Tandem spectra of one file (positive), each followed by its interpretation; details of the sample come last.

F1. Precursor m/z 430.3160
weak, 0-5%: m/z 55.0550, 95.0860, 205.1954
medium, 5-25%: m/z 60.0815 [C3H10N+], 81.0704 [C6H9+], 287.2219 [C16H31O4+]
very strong, 60-100%: m/z 85.0289 [C4H5O2+], 430.3160 [precursor]
-> acylcarnitine; CAR 16:1;O2; C23H43NO6; [M+H]+. The places of the oxygens and of any double bond are not determined. It comes off at 5.3 min.

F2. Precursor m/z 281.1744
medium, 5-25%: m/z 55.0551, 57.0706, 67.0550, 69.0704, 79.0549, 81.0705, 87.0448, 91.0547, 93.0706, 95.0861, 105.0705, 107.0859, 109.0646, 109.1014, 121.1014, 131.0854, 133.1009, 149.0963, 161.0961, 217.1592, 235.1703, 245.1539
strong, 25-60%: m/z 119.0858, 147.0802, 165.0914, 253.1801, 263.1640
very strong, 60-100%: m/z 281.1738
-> No confident match or formula. It comes off at 5.1 min.

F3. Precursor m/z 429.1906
weak, 0-5%: m/z 69.0342, 79.0549, 279.1219
medium, 5-25%: m/z 69.9365, 105.0703 [C8H9+], 123.0806 [C8H11O+]
strong, 25-60%: m/z 119.0857 [C9H11+]
very strong, 60-100%: m/z 133.0649 [C9H9O+]
-> Ion formula probably C24H29O7+. It comes off at 5.6 min.

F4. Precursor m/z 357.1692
weak, 0-5%: m/z 169.1015 [C13H13+], 242.2893, 249.0928, 279.1092, 321.1465
medium, 5-25%: m/z 67.0549 [C5H7+], 69.0707 [C5H9+], 113.0602 [C6H9O2+], 179.0844, 197.0962 [C14H13O+], 227.1071 [C15H15O2+], 235.0759, 237.0897, 251.1059, 264.1154 [C18H16O2+•], 265.0854, 269.1188 [C17H17O3+], 297.1496 [C19H21O3+]
strong, 25-60%: m/z 225.0906, 271.0962 [C16H15O4+], 279.1367, 339.1579
very strong, 60-100%: m/z 253.0859 [C16H13O3+], 357.1696 [precursor]
-> The ion is C21H25O5+. It comes off at 5.1 min.

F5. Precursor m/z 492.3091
weak, 0-5%: m/z 69.9770, 71.0737
medium, 5-25%: m/z 60.0816 [C3H10N+], 69.9811, 474.2979 [C24H45NO6P+]
strong, 25-60%: m/z 86.0969 [C5H12N+], 125.0001 [C2H6O4P+]
very strong, 60-100%: m/z 104.1074 [C5H14NO+], 184.0734 [C5H15NO4P+]
-> Lipid: LPC 16:2 (C24H46NO7P, [M+H]+). It comes off at 5.9 min.

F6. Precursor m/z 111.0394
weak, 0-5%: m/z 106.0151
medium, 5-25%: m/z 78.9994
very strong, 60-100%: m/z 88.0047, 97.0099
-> No annotation. It comes off at 4.9 min.

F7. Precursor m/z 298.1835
medium, 5-25%: m/z 55.0550 [C4H7+], 69.0706 [C5H9+], 83.0497 [C5H7O+], 95.0496 [C6H7O+], 97.0112 [C5H5S+], 107.0860 [C8H11+], 117.0698 [C9H9+], 131.0857 [C10H11+], 147.1165 [C11H15+], 159.1171 [C12H15+], 175.1486 [C13H19+], 187.1483 [C14H19+], 221.1357, 298.1835 [precursor]
strong, 25-60%: m/z 81.0704 [C6H9+], 109.1014 [C8H13+], 115.0579 [C6H11S+], 121.1014 [C9H13+], 133.1014 [C10H13+]
very strong, 60-100%: m/z 67.0549 [C5H7+], 79.0548 [C6H7+], 91.0547 [C7H7+], 93.0703 [C7H9+], 95.0859 [C7H11+], 105.0702 [C8H9+], 119.0858 [C9H11+], 161.1324 [C12H17+], 281.1566 [C16H25O2S+]
-> Ion formula probably C16H28NO2S+. Another ion of the same compound would help confirm this. It comes off at 4.9 min.

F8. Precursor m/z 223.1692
medium, 5-25%: m/z 55.0550 [C4H7+], 69.0705 [C5H9+], 89.0600, 91.0547 [C7H7+], 97.0651 [C6H9O+], 105.0704 [C8H9+], 121.0650 [C8H9O+], 135.0806 [C9H11O+], 135.1168 [C10H15+], 139.0759 [C8H11O2+], 149.0959 [C10H13O+], 149.1324 [C11H17+], 187.1483 [C14H19+]
strong, 25-60%: m/z 67.0549 [C5H7+], 73.0290 [C3H5O2+], 79.0548 [C6H7+], 81.0704 [C6H9+], 95.0860 [C7H11+], 109.1015 [C8H13+], 121.1012 [C9H13+], 149.0234, 205.1587 [C14H21O+]
very strong, 60-100%: m/z 93.0703 [C7H9+], 107.0858 [C8H11+], 163.1482 [C12H19+], 176.9807, 199.9966, 223.1693 [precursor]
-> The ion is C14H23O2+. It comes off at 5.2 min.

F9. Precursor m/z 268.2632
weak, 0-5%: m/z 56.0502 [C3H6N+], 58.0659 [C3H8N+], 70.0657 [C4H8N+], 71.0862 [C5H11+], 72.0814 [C4H10N+]
medium, 5-25%: m/z 57.0706 [C4H9+], 86.0605 [C4H8NO+]
strong, 25-60%: m/z 100.0761 [C5H10NO+]
very strong, 60-100%: m/z 268.2632 [precursor]
-> The ion is C17H34NO+. It comes off at 5.6 min.

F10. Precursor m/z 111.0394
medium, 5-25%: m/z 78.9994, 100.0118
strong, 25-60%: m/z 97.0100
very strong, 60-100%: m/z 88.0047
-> No annotation. It comes off at 5.7 min.

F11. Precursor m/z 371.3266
weak, 0-5%: m/z 60.0815, 69.0704 [C5H9+], 81.0703 [C6H9+], 85.1016 [C6H13+], 95.0861 [C7H11+]
medium, 5-25%: m/z 57.0706 [C4H9+], 71.0861 [C5H11+], 86.0322
strong, 25-60%: m/z 85.0289
very strong, 60-100%: m/z 268.2633 [C17H34NO+]
-> Formula C21H43N2O3, ion [M]+. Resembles Myristamidopropyl betaine (CCCCCCCCCCCCCC(=O)NCCC[N+](C)(C)CC(=O)O) but not peak for peak; possibly an isomer. Branching and double-bond position are not determined by this spectrum. It comes off at 5.9 min.

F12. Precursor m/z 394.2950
weak, 0-5%: m/z 57.0342, 79.0548, 144.1021 [C7H14NO2+]
medium, 5-25%: m/z 60.0815 [C3H10N+], 67.0549 [C5H7+], 81.0705 [C6H9+], 93.0705 [C7H9+], 95.0860 [C7H11+], 109.1013 [C8H13+]
very strong, 60-100%: m/z 85.0289 [C4H5O2+], 394.2952 [precursor]
-> Level 3: CAR 16:3 | C23H39NO4 | [M+H]+. It comes off at 5.7 min.

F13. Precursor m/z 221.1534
medium, 5-25%: m/z 55.0186 [C3H3O+], 56.9655, 67.0548 [C5H7+], 69.0704 [C5H9+], 79.0548 [C6H7+], 83.0134 [C4H3O2+], 91.0546 [C7H7+], 93.0704 [C7H9+], 107.0858 [C8H11+], 121.1014 [C9H13+], 123.0805 [C8H11O+], 133.1014 [C10H13+], 147.1171 [C11H15+], 165.0901, 174.9384, 185.1322 [C14H17+], 192.9493, 198.0008, 203.1428 [C14H19O+]
strong, 25-60%: m/z 81.0702 [C6H9+], 95.0860 [C7H11+], 105.0702 [C8H9+], 109.1016 [C8H13+], 119.0859 [C9H11+], 174.9854, 175.1483 [C13H19+], 193.1588 [C13H21O+]
very strong, 60-100%: m/z 221.1532 [precursor]
-> The ion is C14H21O2+. It comes off at 5.4 min.

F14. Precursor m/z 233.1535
weak, 0-5%: m/z 67.0549, 107.0859, 109.1015, 123.0805, 131.0858, 159.1162, 163.1120, 173.0970, 187.1490, 197.1332
medium, 5-25%: m/z 55.0550 [C4H7+], 81.0707 [C6H9+], 83.0861 [C6H11+], 91.0548 [C7H7+], 93.0703 [C7H9+], 95.0861 [C7H11+], 105.0704 [C8H9+], 119.0859 [C9H11+], 135.0806 [C9H11O+], 145.1012 [C11H13+]
strong, 25-60%: m/z 215.1431 [C15H19O+], 233.1534 [precursor]
very strong, 60-100%: m/z 121.0650 [C8H9O+]
-> The ion is C15H21O2+. It comes off at 5.6 min.

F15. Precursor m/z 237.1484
weak, 0-5%: m/z 55.9351, 57.0706 [C4H9+], 67.0549 [C5H7+], 71.0861 [C5H11+], 79.0547 [C6H7+], 81.0704 [C6H9+], 93.0703 [C7H9+], 95.0860 [C7H11+], 107.0858 [C8H11+], 109.1013 [C8H13+], 115.9643, 121.1014 [C9H13+], 123.0805 [C8H11O+], 125.0597 [C7H9O2+], 137.0963 [C9H13O+], 138.0675, 139.0751 [C8H11O2+], 177.1274 [C12H17O+], 183.9120, 191.1430 [C13H19O+], 213.9218
medium, 5-25%: m/z 181.0859 [C10H13O3+], 193.1586 [C13H21O+], 209.1537 [C13H21O2+], 219.1378 [C14H19O2+]
strong, 25-60%: m/z 135.0805 [C9H11O+], 195.1380 [C12H19O2+]
very strong, 60-100%: m/z 237.1482 [precursor]
-> The ion is C14H21O3+. It comes off at 5.3 min.

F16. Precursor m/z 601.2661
medium, 5-25%: m/z 225.1020 [C14H13N2O+], 239.1180 [C15H15N2O+], 243.1131 [C14H15N2O2+], 271.1433, 285.1235 [C16H17N2O3+], 300.1470, 301.1550 [C17H21N2O3+], 303.1339 [C16H19N2O4+]
very strong, 60-100%: m/z 299.1385 [C14H21NO6+•]
-> The ion is C33H37N4O7+. It comes off at 5.4 min.

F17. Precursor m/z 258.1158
weak, 0-5%: m/z 69.0705, 74.9906 [C2H3OS+], 107.0853, 145.8151, 240.0813
medium, 5-25%: m/z 57.0706 [C4H9+], 62.0608 [C2H8NO+], 71.0861 [C5H11+], 198.0938, 212.1102 [C11H18NOS+], 226.1787
strong, 25-60%: m/z 258.1153 [precursor]
very strong, 60-100%: m/z 142.0321 [C6H8NOS+], 240.1052 [C12H18NO2S+]
-> Ion formula probably C12H20NO3S+. It comes off at 5.8 min.

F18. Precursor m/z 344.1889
medium, 5-25%: m/z 71.0642, 77.0059 [C2H5OS+], 91.0546 [C7H7+], 94.0321 [C2H8NOS+], 105.0704 [C8H9+], 109.1013 [C8H13+], 121.0651 [C8H9O+], 122.0274 [C3H8NO2S+], 123.0807 [C8H11O+], 135.0801 [C9H11O+], 139.0753 [C8H11O2+], 177.1274 [C12H17O+], 187.1475, 205.1591 [C14H21O+], 223.1700 [C14H23O2+], 327.1611
strong, 25-60%: m/z 69.0705 [C5H9+], 95.0860 [C7H11+], 107.0859 [C8H11+], 121.1013 [C9H13+], 161.1324 [C12H17+], 344.1878 [precursor]
very strong, 60-100%: m/z 67.0549 [C5H7+], 79.0548 [C6H7+], 81.0704 [C6H9+], 88.0398 [C3H6NO2+], 93.0703 [C7H9+], 163.1480 [C12H19+]
-> Ion formula probably C17H30NO4S+. It comes off at 5.1 min.

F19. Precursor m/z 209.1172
weak, 0-5%: m/z 59.0498 [C3H7O+], 70.0658, 79.0546 [C6H7+], 81.0705 [C6H9+], 84.9604, 95.0495 [C6H7O+], 95.0857 [C7H11+], 97.0651 [C6H9O+], 107.0493 [C7H7O+], 121.0281 [C7H5O2+], 135.1186, 135.9694, 145.1016 [C11H13+], 149.0955, 191.1070 [C12H15O2+], 191.1432, 203.9384
medium, 5-25%: m/z 57.0705 [C4H9+], 67.0549 [C5H7+], 93.0703 [C7H9+], 97.0288 [C5H5O2+], 107.0857 [C8H11+], 117.9598
strong, 25-60%: m/z 135.0444 [C8H7O2+], 135.0804 [C9H11O+], 139.0389 [C7H7O3+], 153.0547 [C8H9O3+]
very strong, 60-100%: m/z 209.1167 [precursor]
-> The ion is C12H17O3+. May be an in-source fragment. It comes off at 5.0 min.

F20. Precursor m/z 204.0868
weak, 0-5%: m/z 84.0450
medium, 5-25%: m/z 126.0552 [C6H8NO2+], 204.0859 [precursor]
very strong, 60-100%: m/z 60.0451 [C2H6NO+]
-> The ion is C8H14NO5+. It comes off at 5.0 min.

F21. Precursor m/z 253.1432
weak, 0-5%: m/z 165.1273
medium, 5-25%: m/z 109.0651 [C7H9O+], 253.1430 [precursor]
strong, 25-60%: m/z 151.0754 [C9H11O2+]
very strong, 60-100%: m/z 193.1224 [C12H17O2+]
-> Likely formula C14H20O4 ([M+H]+, ion C14H21O4+). It comes off at 5.5 min.

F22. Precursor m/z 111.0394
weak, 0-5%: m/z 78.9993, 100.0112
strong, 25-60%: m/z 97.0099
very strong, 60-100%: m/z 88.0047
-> Unknown. It comes off at 5.0 min.

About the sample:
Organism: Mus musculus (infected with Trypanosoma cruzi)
MS platform: Q Exactive
Latitude and longitude as deposited: 35.19 N, 97.44 W
Treatment: benznidazole
Extract: methanol (100%)
Health: acute Chagas disease
Material: blood plasma
Method: polar C18, positive mode, Q Exactive
Data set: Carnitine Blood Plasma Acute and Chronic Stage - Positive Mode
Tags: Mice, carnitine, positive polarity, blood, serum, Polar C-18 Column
